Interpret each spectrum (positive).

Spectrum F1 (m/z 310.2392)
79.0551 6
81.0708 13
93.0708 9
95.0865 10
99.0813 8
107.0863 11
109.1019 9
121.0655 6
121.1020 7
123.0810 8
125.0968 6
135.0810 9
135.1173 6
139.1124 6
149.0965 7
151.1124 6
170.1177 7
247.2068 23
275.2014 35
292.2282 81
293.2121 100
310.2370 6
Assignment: Composition C18H32NO3+; not identified further. Another ion of the same compound would help confirm this. tR 401 s.
Fragment ions: 79.0551 C6H7+; 81.0708 C6H9+; 93.0708 C7H9+; 95.0865 C7H11+; 99.0813 C6H11O+; 107.0863 C8H11+; 109.1019 C8H13+; 121.0655 C8H9O+ loss of C10H23NO2; 121.1020 C9H13+ loss of C9H19NO3; 123.0810 C8H11O+ loss of C10H21NO2; 125.0968 C8H13O+ loss of C10H19NO2; 135.0810 C9H11O+ loss of C9H21NO2; 135.1173 C10H15+ loss of C8H17NO3; 139.1124 C9H15O+ loss of C9H17NO2; 149.0965 C10H13O+ loss of C8H19NO2; 151.1124 C10H15O+ loss of C8H17NO2; 170.1177 C9H16NO2+ loss of C9H16O; 247.2068 C17H27O+ loss of CH5NO2; 275.2014 C18H27O2+ loss of H2O + NH3; 292.2282 C18H30NO2+ loss of H2O; 293.2121 C18H29O3+ loss of NH3; 310.2370 precursor

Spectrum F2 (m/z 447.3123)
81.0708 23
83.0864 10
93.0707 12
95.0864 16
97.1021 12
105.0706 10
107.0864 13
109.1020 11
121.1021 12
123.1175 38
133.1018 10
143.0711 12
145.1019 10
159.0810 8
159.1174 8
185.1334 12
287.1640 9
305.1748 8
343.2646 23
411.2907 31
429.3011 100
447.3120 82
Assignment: Composition C27H43O5+; not identified further. tR 401 s.
Fragment ions: 81.0708 C6H9+; 83.0864 C6H11+; 93.0707 C7H9+; 95.0864 C7H11+; 97.1021 C7H13+; 105.0706 C8H9+; 107.0864 C8H11+; 109.1020 C8H13+; 121.1021 C9H13+; 123.1175 C9H15+; 133.1018 C10H13+; 143.0711 C7H11O3+; 145.1019 C11H13+; 159.0810 C11H11O+; 159.1174 C12H15+; 185.1334 C14H17+; 343.2646 C23H35O2+ loss of C4H8O3; 411.2907 C27H39O3+ loss of 2 H2O; 429.3011 C27H41O4+ loss of H2O; 447.3120 precursor

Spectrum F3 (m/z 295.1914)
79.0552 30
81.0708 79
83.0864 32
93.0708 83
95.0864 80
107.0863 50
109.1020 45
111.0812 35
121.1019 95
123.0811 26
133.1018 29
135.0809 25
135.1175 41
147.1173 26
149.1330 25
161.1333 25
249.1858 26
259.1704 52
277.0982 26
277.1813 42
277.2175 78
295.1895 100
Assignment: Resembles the [M+H-H2O]+ spectrum of FA 18:2;O3 (m/z 311.2217); the precursor differs by -CH4. That gives C17H27O4+. Treat the relationship as a lead only. tR 401 s.
Fragment ions: 79.0552 C6H7+; 81.0708 C6H9+; 83.0864 C6H11+; 93.0708 C7H9+; 95.0864 C7H11+; 107.0863 C8H11+ loss of C9H16O4; 109.1020 C8H13+ loss of C9H14O4; 111.0812 C7H11O+ loss of C10H16O3; 121.1019 C9H13+ loss of C8H14O4; 123.0811 C8H11O+ loss of C9H16O3; 133.1018 C10H13+ loss of C7H14O4; 135.0809 C9H11O+ loss of C8H16O3; 135.1175 C10H15+ loss of C7H12O4; 147.1173 C11H15+ loss of C6H12O4; 149.1330 C11H17+ loss of C6H10O4; 161.1333 C12H17+ loss of C5H10O4; 259.1704 C17H23O2+ loss of 2 H2O; 277.1813 C17H25O3+ loss of H2O; 295.1895 precursor

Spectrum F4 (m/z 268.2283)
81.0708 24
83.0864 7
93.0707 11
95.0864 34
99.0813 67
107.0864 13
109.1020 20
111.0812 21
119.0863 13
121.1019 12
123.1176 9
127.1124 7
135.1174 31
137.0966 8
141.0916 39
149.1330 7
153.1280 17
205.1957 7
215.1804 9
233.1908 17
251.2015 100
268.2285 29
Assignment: Composition C16H30NO2+; not identified further. tR 402 s.
Fragment ions: 81.0708 C6H9+ loss of C10H21NO2; 83.0864 C6H11+ loss of C10H19NO2; 93.0707 C7H9+ loss of C9H21NO2; 95.0864 C7H11+ loss of C9H19NO2; 99.0813 C6H11O+ loss of C10H19NO; 107.0864 C8H11+ loss of C8H19NO2; 109.1020 C8H13+ loss of C8H17NO2; 111.0812 C7H11O+ loss of C9H19NO; 119.0863 C9H11+ loss of C7H19NO2; 121.1019 C9H13+ loss of C7H17NO2; 123.1176 C9H15+ loss of C7H15NO2; 127.1124 C8H15O+ loss of C8H15NO; 135.1174 C10H15+ loss of C6H15NO2; 137.0966 C9H13O+ loss of C7H17NO; 141.0916 C8H13O2+ loss of C8H17N; 149.1330 C11H17+ loss of C5H13NO2; 153.1280 C10H17O+ loss of C6H13NO; 205.1957 C15H25+ loss of CH5NO2; 215.1804 C16H23+ loss of 2 H2O + NH3; 233.1908 C16H25O+ loss of H2O + NH3; 251.2015 C16H27O2+ loss of NH3; 268.2285 precursor

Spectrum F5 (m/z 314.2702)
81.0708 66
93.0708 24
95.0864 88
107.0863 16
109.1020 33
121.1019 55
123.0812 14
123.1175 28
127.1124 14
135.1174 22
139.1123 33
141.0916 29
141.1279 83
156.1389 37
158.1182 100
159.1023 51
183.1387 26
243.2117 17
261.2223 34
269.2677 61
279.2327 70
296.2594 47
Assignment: Composition C18H36NO3+; not identified further. Likely class: Fatty Acyls. tR 402 s.
Fragment ions: 81.0708 C6H9+; 93.0708 C7H9+; 95.0864 C7H11+; 107.0863 C8H11+; 109.1020 C8H13+; 121.1019 C9H13+ loss of C9H23NO3; 123.0812 C8H11O+ loss of C10H25NO2; 123.1175 C9H15+ loss of C9H21NO3; 127.1124 C8H15O+ loss of C10H21NO2; 135.1174 C10H15+ loss of C8H21NO3; 139.1123 C9H15O+ loss of C9H21NO2; 141.0916 C8H13O2+ loss of C10H23NO; 141.1279 C9H17O+ loss of C9H19NO2; 156.1389 C9H18NO+ loss of C9H18O2; 158.1182 C8H16NO2+ loss of C10H20O; 159.1023 C8H15O3+ loss of C10H21N; 183.1387 C11H19O2+ loss of C7H17NO; 243.2117 C18H27+ loss of H9NO3; 261.2223 C18H29O+ loss of 2 H2O + NH3; 279.2327 C18H31O2+ loss of H2O + NH3; 296.2594 C18H34NO2+ loss of H2O

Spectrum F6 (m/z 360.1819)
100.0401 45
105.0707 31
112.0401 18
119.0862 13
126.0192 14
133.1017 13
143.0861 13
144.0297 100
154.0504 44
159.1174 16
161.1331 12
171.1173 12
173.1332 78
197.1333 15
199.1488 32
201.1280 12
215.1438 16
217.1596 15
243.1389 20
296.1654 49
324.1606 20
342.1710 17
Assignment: Composition C20H26NO5+; not identified further. tR 403 s.
Fragment ions: 100.0401 C4H6NO2+; 105.0707 C8H9+; 112.0401 C5H6NO2+; 119.0862 C9H11+; 126.0192 C5H4NO3+; 133.1017 C10H13+; 143.0861 C11H11+; 144.0297 C5H6NO4+; 154.0504 C7H8NO3+; 159.1174 C12H15+; 161.1331 C12H17+ loss of C8H9NO5; 171.1173 C13H15+ loss of C7H11NO5; 173.1332 C13H17+ loss of C7H9NO5; 197.1333 C15H17+ loss of C5H9NO5; 199.1488 C15H19+ loss of C5H7NO5; 201.1280 C14H17O+ loss of C6H9NO4; 215.1438 C15H19O+ loss of C5H7NO4; 217.1596 C15H21O+ loss of C5H5NO4; 243.1389 C16H19O2+ loss of C4H7NO3; 296.1654 C19H22NO2+ loss of CH2O2 + H2O; 324.1606 C20H22NO3+ loss of 2 H2O; 342.1710 C20H24NO4+ loss of H2O

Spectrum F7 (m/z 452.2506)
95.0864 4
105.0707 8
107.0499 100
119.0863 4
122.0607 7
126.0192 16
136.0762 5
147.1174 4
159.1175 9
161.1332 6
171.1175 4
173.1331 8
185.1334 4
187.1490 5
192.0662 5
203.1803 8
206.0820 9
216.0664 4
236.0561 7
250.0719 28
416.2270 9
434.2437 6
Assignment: The ion is best explained as C20H38NO10+. tR 403 s.
Fragment ions: 105.0707 C8H9+; 107.0499 C7H7O+; 119.0863 C9H11+; 122.0607 C7H8NO+; 126.0192 C5H4NO3+; 136.0762 C8H10NO+; 147.1174 C11H15+; 159.1175 C12H15+; 161.1332 C12H17+; 173.1331 C13H17+; 187.1490 C14H19+; 192.0662 C10H10NO3+; 203.1803 C15H23+; 206.0820 C11H12NO3+; 236.0561 C11H10NO5+

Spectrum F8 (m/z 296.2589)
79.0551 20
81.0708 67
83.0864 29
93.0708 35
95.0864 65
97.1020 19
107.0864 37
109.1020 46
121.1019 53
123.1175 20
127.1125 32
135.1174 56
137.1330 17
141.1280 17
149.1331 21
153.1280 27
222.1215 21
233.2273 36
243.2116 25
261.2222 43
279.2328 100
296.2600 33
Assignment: Composition C18H34NO2+; not identified further. tR 404 s.
Fragment ions: 79.0551 C6H7+; 81.0708 C6H9+; 83.0864 C6H11+; 93.0708 C7H9+; 95.0864 C7H11+; 97.1020 C7H13+ loss of C11H21NO2; 107.0864 C8H11+ loss of C10H23NO2; 109.1020 C8H13+ loss of C10H21NO2; 121.1019 C9H13+ loss of C9H21NO2; 123.1175 C9H15+ loss of C9H19NO2; 127.1125 C8H15O+ loss of C10H19NO; 135.1174 C10H15+ loss of C8H19NO2; 137.1330 C10H17+ loss of C8H17NO2; 141.1280 C9H17O+ loss of C9H17NO; 149.1331 C11H17+ loss of C7H17NO2; 153.1280 C10H17O+ loss of C8H17NO; 233.2273 C17H29+ loss of CH5NO2; 243.2116 C18H27+ loss of 2 H2O + NH3; 261.2222 C18H29O+ loss of H2O + NH3; 279.2328 C18H31O2+ loss of NH3; 296.2600 precursor

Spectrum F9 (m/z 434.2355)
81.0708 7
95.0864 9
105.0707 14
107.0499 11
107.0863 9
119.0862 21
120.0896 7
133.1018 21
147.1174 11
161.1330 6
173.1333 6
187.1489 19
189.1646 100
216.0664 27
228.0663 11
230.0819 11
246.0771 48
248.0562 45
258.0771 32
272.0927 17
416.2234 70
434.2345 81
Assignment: Likely formula C27H31NO4 ([M+H]+, ion C27H32NO4+). tR 405 s.
Possible structures for C27H31NO4 [M+H]+ (probability): Ilicicolin H, CC=CC1C(C(=O)c2c(O)ncc(-c3ccc(O)cc3)c2O)C=C(C)C2CCC(C)CC21: 36%; CC1CCC2C(C=CC(C)C2(C)C=CC(=O)c2c(O)c(-c3ccc(O)cc3)c[nH]c2=O)C1: 8%; not listed: 56%
Fragment ions: 81.0708 C6H9+; 95.0864 C7H11+; 105.0707 C8H9+; 107.0499 C7H7O+; 107.0863 C8H11+; 119.0862 C9H11+; 133.1018 C10H13+; 147.1174 C11H15+; 161.1330 C12H17+; 173.1333 C13H17+; 187.1489 C14H19+; 189.1646 C14H21+; 216.0664 C12H10NO3+; 228.0663 C13H10NO3+; 230.0819 C13H12NO3+; 246.0771 C13H12NO4+ loss of C14H20; 258.0771 C14H12NO4+ loss of C13H20; 272.0927 C15H14NO4+ loss of C12H18; 416.2234 C27H30NO3+ loss of H2O; 434.2345 precursor

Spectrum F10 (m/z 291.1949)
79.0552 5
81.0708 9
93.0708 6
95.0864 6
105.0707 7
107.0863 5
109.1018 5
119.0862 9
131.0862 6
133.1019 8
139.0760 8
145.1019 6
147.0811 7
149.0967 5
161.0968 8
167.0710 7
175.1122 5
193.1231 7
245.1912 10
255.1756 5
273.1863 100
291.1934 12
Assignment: Composition C18H27O3+; not identified further. tR 407 s.
Fragment ions: 79.0552 C6H7+; 81.0708 C6H9+; 93.0708 C7H9+ loss of C11H18O3; 95.0864 C7H11+ loss of C11H16O3; 105.0707 C8H9+ loss of C10H18O3; 107.0863 C8H11+ loss of C10H16O3; 109.1018 C8H13+ loss of C10H14O3; 119.0862 C9H11+ loss of C9H16O3; 131.0862 C10H11+ loss of C8H16O3; 133.1019 C10H13+ loss of C8H14O3; 139.0760 C8H11O2+ loss of C10H16O; 145.1019 C11H13+ loss of C7H14O3; 147.0811 C10H11O+ loss of C8H16O2; 149.0967 C10H13O+ loss of C8H14O2; 161.0968 C11H13O+ loss of C7H14O2; 167.0710 C9H11O3+ loss of C9H16; 175.1122 C12H15O+ loss of C6H12O2; 193.1231 C12H17O2+ loss of C6H10O; 245.1912 C17H25O+ loss of CH2O2; 255.1756 C18H23O+ loss of 2 H2O; 273.1863 C18H25O2+ loss of H2O

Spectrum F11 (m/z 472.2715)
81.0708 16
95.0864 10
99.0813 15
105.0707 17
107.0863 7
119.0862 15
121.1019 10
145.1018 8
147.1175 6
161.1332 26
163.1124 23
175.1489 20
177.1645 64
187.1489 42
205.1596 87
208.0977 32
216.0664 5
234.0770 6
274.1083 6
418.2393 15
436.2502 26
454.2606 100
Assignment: Ion formula probably C27H38NO6+. tR 408 s.
Fragment ions: 81.0708 C6H9+; 95.0864 C7H11+; 99.0813 C6H11O+; 105.0707 C8H9+; 107.0863 C8H11+; 119.0862 C9H11+; 121.1019 C9H13+; 145.1018 C11H13+; 147.1175 C11H15+; 161.1332 C12H17+; 163.1124 C11H15O+; 175.1489 C13H19+; 177.1645 C13H21+; 187.1489 C14H19+; 205.1596 C14H21O+; 208.0977 C11H14NO3+; 216.0664 C12H10NO3+; 234.0770 C12H12NO4+; 274.1083 C15H16NO4+ loss of C12H22O2; 418.2393 C27H32NO3+ loss of 3 H2O; 436.2502 C27H34NO4+ loss of 2 H2O; 454.2606 C27H36NO5+ loss of H2O

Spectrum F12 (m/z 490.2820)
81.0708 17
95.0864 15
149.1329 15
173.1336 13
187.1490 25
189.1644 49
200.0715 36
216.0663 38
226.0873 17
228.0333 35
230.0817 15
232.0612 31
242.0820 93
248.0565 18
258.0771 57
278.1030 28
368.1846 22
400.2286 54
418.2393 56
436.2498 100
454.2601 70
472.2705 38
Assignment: Likely formula C27H39NO7 ([M+H]+, ion C27H40NO7+). tR 410 s.
Fragment ions: 81.0708 C6H9+; 95.0864 C7H11+; 149.1329 C11H17+; 173.1336 C13H17+; 187.1490 C14H19+; 189.1644 C14H21+; 200.0715 C12H10NO2+; 216.0663 C12H10NO3+; 226.0873 C14H12NO2+; 230.0817 C13H12NO3+; 232.0612 C12H10NO4+; 242.0820 C14H12NO3+; 248.0565 C12H10NO5+; 258.0771 C14H12NO4+; 278.1030 C14H16NO5+; 368.1846 C19H28O7+•; 400.2286 C27H30NO2+ loss of H10O5; 418.2393 C27H32NO3+ loss of H8O4; 436.2498 C27H34NO4+ loss of 3 H2O; 454.2601 C27H36NO5+ loss of 2 H2O; 472.2705 C27H38NO6+ loss of H2O

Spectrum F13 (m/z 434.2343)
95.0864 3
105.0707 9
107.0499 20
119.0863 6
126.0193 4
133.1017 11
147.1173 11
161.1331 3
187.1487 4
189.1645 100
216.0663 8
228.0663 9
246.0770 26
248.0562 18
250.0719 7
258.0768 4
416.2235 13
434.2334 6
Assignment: Composition C27H32NO4+; not identified further. tR 413 s.
Fragment ions: 105.0707 C8H9+; 107.0499 C7H7O+; 119.0863 C9H11+; 133.1017 C10H13+; 147.1173 C11H15+; 189.1645 C14H21+; 216.0663 C12H10NO3+; 228.0663 C13H10NO3+; 246.0770 C13H12NO4+ loss of C14H20; 258.0768 C14H12NO4+ loss of C13H20; 416.2235 C27H30NO3+ loss of H2O; 434.2334 precursor

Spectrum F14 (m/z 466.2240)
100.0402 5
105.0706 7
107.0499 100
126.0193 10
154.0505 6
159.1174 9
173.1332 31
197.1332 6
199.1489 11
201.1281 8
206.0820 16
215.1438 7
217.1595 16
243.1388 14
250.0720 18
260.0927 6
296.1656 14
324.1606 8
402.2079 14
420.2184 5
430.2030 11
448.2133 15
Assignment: Composition C27H32NO6+; not identified further. tR 413 s.
Fragment ions: 100.0402 C4H6NO2+; 105.0706 C8H9+; 107.0499 C7H7O+; 126.0193 C5H4NO3+; 154.0505 C7H8NO3+; 159.1174 C12H15+; 173.1332 C13H17+; 197.1332 C15H17+; 199.1489 C15H19+; 201.1281 C14H17O+; 206.0820 C11H12NO3+; 215.1438 C15H19O+; 217.1595 C15H21O+; 243.1388 C16H19O2+; 250.0720 C12H12NO5+; 260.0927 C14H14NO4+; 296.1656 C19H22NO2+ loss of C8H10O4; 324.1606 C20H22NO3+ loss of C7H10O3; 402.2079 C26H28NO3+ loss of CH2O2 + H2O; 420.2184 C26H30NO4+ loss of CH2O2; 430.2030 C27H28NO4+ loss of 2 H2O; 448.2133 C27H30NO5+ loss of H2O

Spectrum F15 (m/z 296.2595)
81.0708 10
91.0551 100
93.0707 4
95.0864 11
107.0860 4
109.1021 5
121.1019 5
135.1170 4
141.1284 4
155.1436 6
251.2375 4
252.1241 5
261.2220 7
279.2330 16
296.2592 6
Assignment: Composition C18H34NO2+; not identified further. tR 415 s.
Fragment ions: 81.0708 C6H9+; 91.0551 C7H7+; 93.0707 C7H9+; 95.0864 C7H11+; 107.0860 C8H11+ loss of C10H23NO2; 109.1021 C8H13+ loss of C10H21NO2; 121.1019 C9H13+ loss of C9H21NO2; 155.1436 C10H19O+ loss of C8H15NO; 251.2375 C17H31O+ loss of CH3NO; 261.2220 C18H29O+ loss of H2O + NH3; 279.2330 C18H31O2+ loss of NH3; 296.2592 precursor

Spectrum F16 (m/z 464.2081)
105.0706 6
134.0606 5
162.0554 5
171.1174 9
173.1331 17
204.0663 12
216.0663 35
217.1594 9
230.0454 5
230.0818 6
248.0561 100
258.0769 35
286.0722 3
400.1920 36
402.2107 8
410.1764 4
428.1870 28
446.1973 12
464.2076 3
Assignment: Likely formula C27H29NO6 ([M+H]+, ion C27H30NO6+). tR 418 s.
Possible structures for C27H29NO6 [M+H]+ (probability): CC=CC1C(C(=O)c2c(O)c(-c3ccc(O)cc3)c[nH]c2=O)C=C(C)C2CCC(C(=O)O)CC21: 13%; not listed: 87%
Fragment ions: 105.0706 C8H9+; 134.0606 C8H8NO+; 162.0554 C9H8NO2+; 171.1174 C13H15+; 173.1331 C13H17+; 204.0663 C11H10NO3+; 216.0663 C12H10NO3+; 217.1594 C15H21O+; 230.0454 C12H8NO4+; 230.0818 C13H12NO3+; 248.0561 C12H10NO5+; 258.0769 C14H12NO4+; 400.1920 C26H26NO3+ loss of CH2O2 + H2O; 410.1764 C27H24NO3+ loss of 3 H2O; 428.1870 C27H26NO4+ loss of 2 H2O; 446.1973 C27H28NO5+ loss of H2O; 464.2076 precursor

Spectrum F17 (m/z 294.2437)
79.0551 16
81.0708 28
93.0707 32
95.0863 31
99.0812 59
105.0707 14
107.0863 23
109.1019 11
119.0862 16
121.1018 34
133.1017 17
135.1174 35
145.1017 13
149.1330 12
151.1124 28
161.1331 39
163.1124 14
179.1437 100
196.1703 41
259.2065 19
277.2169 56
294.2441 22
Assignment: Composition C18H32NO2+; not identified further. tR 419 s.
Fragment ions: 79.0551 C6H7+; 81.0708 C6H9+; 93.0707 C7H9+; 95.0863 C7H11+ loss of C11H21NO2; 99.0812 C6H11O+ loss of C12H21NO; 105.0707 C8H9+ loss of C10H23NO2; 107.0863 C8H11+ loss of C10H21NO2; 109.1019 C8H13+ loss of C10H19NO2; 119.0862 C9H11+ loss of C9H21NO2; 121.1018 C9H13+ loss of C9H19NO2; 133.1017 C10H13+ loss of C8H19NO2; 135.1174 C10H15+ loss of C8H17NO2; 145.1017 C11H13+ loss of C7H19NO2; 149.1330 C11H17+ loss of C7H15NO2; 151.1124 C10H15O+ loss of C8H17NO; 161.1331 C12H17+ loss of C6H15NO2; 163.1124 C11H15O+ loss of C7H17NO; 179.1437 C12H19O+ loss of C6H13NO; 196.1703 C12H22NO+ loss of C6H10O; 259.2065 C18H27O+ loss of H2O + NH3; 277.2169 C18H29O2+ loss of NH3; 294.2441 precursor

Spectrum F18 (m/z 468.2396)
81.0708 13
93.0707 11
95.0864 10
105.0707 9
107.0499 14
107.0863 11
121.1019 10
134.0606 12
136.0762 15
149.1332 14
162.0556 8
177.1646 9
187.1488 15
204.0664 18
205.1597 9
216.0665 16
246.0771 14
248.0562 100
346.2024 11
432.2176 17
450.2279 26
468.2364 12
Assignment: Likely formula C27H33NO6 ([M+H]+, ion C27H34NO6+). tR 423 s.
Fragment ions: 81.0708 C6H9+; 93.0707 C7H9+; 95.0864 C7H11+; 105.0707 C8H9+; 107.0499 C7H7O+; 107.0863 C8H11+; 121.1019 C9H13+; 134.0606 C8H8NO+; 136.0762 C8H10NO+; 149.1332 C11H17+; 162.0556 C9H8NO2+; 177.1646 C13H21+; 187.1488 C14H19+; 204.0664 C11H10NO3+; 205.1597 C14H21O+; 216.0665 C12H10NO3+; 246.0771 C13H12NO4+; 248.0562 C12H10NO5+; 346.2024 C20H28NO4+ loss of C7H6O2; 432.2176 C27H30NO4+ loss of 2 H2O; 468.2364 precursor

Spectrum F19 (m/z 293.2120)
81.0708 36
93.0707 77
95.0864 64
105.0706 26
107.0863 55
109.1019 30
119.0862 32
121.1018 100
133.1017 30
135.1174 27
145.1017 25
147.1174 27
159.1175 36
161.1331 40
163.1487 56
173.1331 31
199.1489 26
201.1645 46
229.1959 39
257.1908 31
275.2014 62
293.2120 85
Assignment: Composition C18H29O3+; not identified further. tR 425 s.
Fragment ions: 81.0708 C6H9+; 93.0707 C7H9+; 95.0864 C7H11+ loss of C11H18O3; 105.0706 C8H9+ loss of C10H20O3; 107.0863 C8H11+ loss of C10H18O3; 109.1019 C8H13+ loss of C10H16O3; 119.0862 C9H11+ loss of C9H18O3; 121.1018 C9H13+ loss of C9H16O3; 133.1017 C10H13+ loss of C8H16O3; 135.1174 C10H15+ loss of C8H14O3; 145.1017 C11H13+ loss of C7H16O3; 147.1174 C11H15+ loss of C7H14O3; 159.1175 C12H15+ loss of C6H14O3; 161.1331 C12H17+ loss of C6H12O3; 163.1487 C12H19+ loss of C6H10O3; 173.1331 C13H17+ loss of C5H12O3; 199.1489 C15H19+ loss of C3H10O3; 201.1645 C15H21+ loss of C3H8O3; 229.1959 C17H25+ loss of CH2O2 + H2O; 257.1908 C18H25O+ loss of 2 H2O; 275.2014 C18H27O2+ loss of H2O; 293.2120 precursor

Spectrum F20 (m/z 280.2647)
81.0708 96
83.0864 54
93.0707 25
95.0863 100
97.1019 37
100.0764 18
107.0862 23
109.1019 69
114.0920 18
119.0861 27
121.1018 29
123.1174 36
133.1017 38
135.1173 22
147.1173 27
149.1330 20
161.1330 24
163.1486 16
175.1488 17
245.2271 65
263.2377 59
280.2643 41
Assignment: Composition C18H34NO+; not identified further. tR 426 s.
Fragment ions: 81.0708 C6H9+ loss of C12H25NO; 83.0864 C6H11+ loss of C12H23NO; 93.0707 C7H9+ loss of C11H25NO; 95.0863 C7H11+ loss of C11H23NO; 97.1019 C7H13+ loss of C11H21NO; 100.0764 C5H10NO+ loss of C13H24; 107.0862 C8H11+ loss of C10H23NO; 109.1019 C8H13+ loss of C10H21NO; 114.0920 C6H12NO+ loss of C12H22; 119.0861 C9H11+ loss of C9H23NO; 121.1018 C9H13+ loss of C9H21NO; 123.1174 C9H15+ loss of C9H19NO; 133.1017 C10H13+ loss of C8H21NO; 135.1173 C10H15+ loss of C8H19NO; 147.1173 C11H15+ loss of C7H19NO; 149.1330 C11H17+ loss of C7H17NO; 163.1486 C12H19+ loss of C6H15NO; 245.2271 C18H29+ loss of H2O + NH3; 263.2377 C18H31O+ loss of NH3; 280.2643 precursor

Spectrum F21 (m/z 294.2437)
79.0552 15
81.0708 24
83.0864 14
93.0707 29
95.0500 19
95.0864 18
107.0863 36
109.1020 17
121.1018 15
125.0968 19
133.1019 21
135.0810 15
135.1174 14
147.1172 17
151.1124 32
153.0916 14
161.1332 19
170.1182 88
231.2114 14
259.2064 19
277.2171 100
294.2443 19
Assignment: Composition C18H32NO2+; not identified further. tR 427 s.
Fragment ions: 79.0552 C6H7+; 81.0708 C6H9+; 83.0864 C6H11+; 93.0707 C7H9+; 95.0500 C6H7O+ loss of C12H25NO; 95.0864 C7H11+ loss of C11H21NO2; 107.0863 C8H11+ loss of C10H21NO2; 109.1020 C8H13+ loss of C10H19NO2; 121.1018 C9H13+ loss of C9H19NO2; 125.0968 C8H13O+ loss of C10H19NO; 133.1019 C10H13+ loss of C8H19NO2; 135.0810 C9H11O+ loss of C9H21NO; 135.1174 C10H15+ loss of C8H17NO2; 147.1172 C11H15+ loss of C7H17NO2; 151.1124 C10H15O+ loss of C8H17NO; 153.0916 C9H13O2+ loss of C9H19N; 161.1332 C12H17+ loss of C6H15NO2; 170.1182 C9H16NO2+ loss of C9H16; 231.2114 C17H27+ loss of CH5NO2; 259.2064 C18H27O+ loss of H2O + NH3; 277.2171 C18H29O2+ loss of NH3; 294.2443 precursor

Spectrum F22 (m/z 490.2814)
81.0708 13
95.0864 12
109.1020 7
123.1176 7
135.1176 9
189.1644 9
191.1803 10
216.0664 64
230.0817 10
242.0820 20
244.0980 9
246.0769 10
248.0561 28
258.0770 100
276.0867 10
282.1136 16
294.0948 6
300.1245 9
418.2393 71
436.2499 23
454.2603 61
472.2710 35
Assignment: Composition C27H40NO7+; not identified further. tR 429 s.
Fragment ions: 81.0708 C6H9+; 95.0864 C7H11+; 109.1020 C8H13+; 123.1176 C9H15+; 135.1176 C10H15+; 189.1644 C14H21+; 191.1803 C14H23+; 216.0664 C12H10NO3+; 230.0817 C13H12NO3+; 242.0820 C14H12NO3+; 244.0980 C14H14NO3+; 246.0769 C13H12NO4+; 248.0561 C12H10NO5+; 258.0770 C14H12NO4+; 300.1245 C17H18NO4+ loss of C10H22O3; 418.2393 C27H32NO3+ loss of H8O4; 436.2499 C27H34NO4+ loss of 3 H2O; 454.2603 C27H36NO5+ loss of 2 H2O; 472.2710 C27H38NO6+ loss of H2O

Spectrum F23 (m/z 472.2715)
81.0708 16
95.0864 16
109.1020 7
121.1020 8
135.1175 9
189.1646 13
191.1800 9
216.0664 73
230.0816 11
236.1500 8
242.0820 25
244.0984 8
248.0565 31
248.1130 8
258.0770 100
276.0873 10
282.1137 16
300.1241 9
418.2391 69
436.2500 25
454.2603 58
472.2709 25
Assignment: Composition C27H38NO6+; not identified further. tR 429 s.
Fragment ions: 81.0708 C6H9+; 95.0864 C7H11+; 109.1020 C8H13+; 121.1020 C9H13+; 135.1175 C10H15+; 189.1646 C14H21+; 191.1800 C14H23+; 216.0664 C12H10NO3+; 230.0816 C13H12NO3+; 236.1500 C10H22NO5+; 242.0820 C14H12NO3+; 244.0984 C14H14NO3+; 248.0565 C12H10NO5+; 258.0770 C14H12NO4+; 276.0873 C14H14NO5+ loss of C13H24O; 282.1137 C17H16NO3+ loss of C10H22O3; 300.1241 C17H18NO4+ loss of C10H20O2; 418.2391 C27H32NO3+ loss of 3 H2O; 436.2500 C27H34NO4+ loss of 2 H2O; 454.2603 C27H36NO5+ loss of H2O; 472.2709 precursor

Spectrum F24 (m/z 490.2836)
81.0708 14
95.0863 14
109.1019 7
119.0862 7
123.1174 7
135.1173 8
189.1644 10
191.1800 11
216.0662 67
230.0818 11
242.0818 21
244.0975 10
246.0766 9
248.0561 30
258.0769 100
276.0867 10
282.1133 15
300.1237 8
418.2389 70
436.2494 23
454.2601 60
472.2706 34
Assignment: Likely formula C27H39NO7 ([M+H]+, ion C27H40NO7+). tR 430 s.
Fragment ions: 81.0708 C6H9+; 95.0863 C7H11+; 109.1019 C8H13+; 119.0862 C9H11+; 123.1174 C9H15+; 135.1173 C10H15+; 189.1644 C14H21+; 191.1800 C14H23+; 216.0662 C12H10NO3+; 230.0818 C13H12NO3+; 242.0818 C14H12NO3+; 244.0975 C14H14NO3+; 246.0766 C13H12NO4+; 248.0561 C12H10NO5+; 258.0769 C14H12NO4+; 300.1237 C17H18NO4+ loss of C10H22O3; 418.2389 C27H32NO3+ loss of H8O4; 436.2494 C27H34NO4+ loss of 3 H2O; 454.2601 C27H36NO5+ loss of 2 H2O; 472.2706 C27H38NO6+ loss of H2O

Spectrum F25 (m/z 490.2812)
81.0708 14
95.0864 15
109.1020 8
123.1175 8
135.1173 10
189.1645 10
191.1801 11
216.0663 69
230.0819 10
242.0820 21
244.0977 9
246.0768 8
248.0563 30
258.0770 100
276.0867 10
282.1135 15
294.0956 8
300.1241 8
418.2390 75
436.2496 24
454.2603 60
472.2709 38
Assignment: Likely formula C27H39NO7 ([M+H]+, ion C27H40NO7+). tR 430 s.
Fragment ions: 81.0708 C6H9+; 95.0864 C7H11+; 109.1020 C8H13+; 123.1175 C9H15+; 135.1173 C10H15+; 189.1645 C14H21+; 191.1801 C14H23+; 216.0663 C12H10NO3+; 230.0819 C13H12NO3+; 242.0820 C14H12NO3+; 244.0977 C14H14NO3+; 246.0768 C13H12NO4+; 248.0563 C12H10NO5+; 258.0770 C14H12NO4+; 300.1241 C17H18NO4+ loss of C10H22O3; 418.2390 C27H32NO3+ loss of H8O4; 436.2496 C27H34NO4+ loss of 3 H2O; 454.2603 C27H36NO5+ loss of 2 H2O; 472.2709 C27H38NO6+ loss of H2O

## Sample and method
Listed for the study as a whole: Epicoccum, Bacillus
Mass spectrometer: Q Exactive
Study design: Crude extracts of fungal and bacterial strains isolated from citrus trees under high citrus greening (HLB) pressure were profiled by LC-MS. All strains inhibited Liberibacter crescens in vitro. The design has no replicated comparison groups.
Preparation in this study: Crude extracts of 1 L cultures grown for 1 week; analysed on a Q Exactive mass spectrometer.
This injection: setting: light; time: 1 week; material: crude extract of culture
Project: Florida Citrus Strains crude extracts - 02212020
Tags: citrus
MassIVE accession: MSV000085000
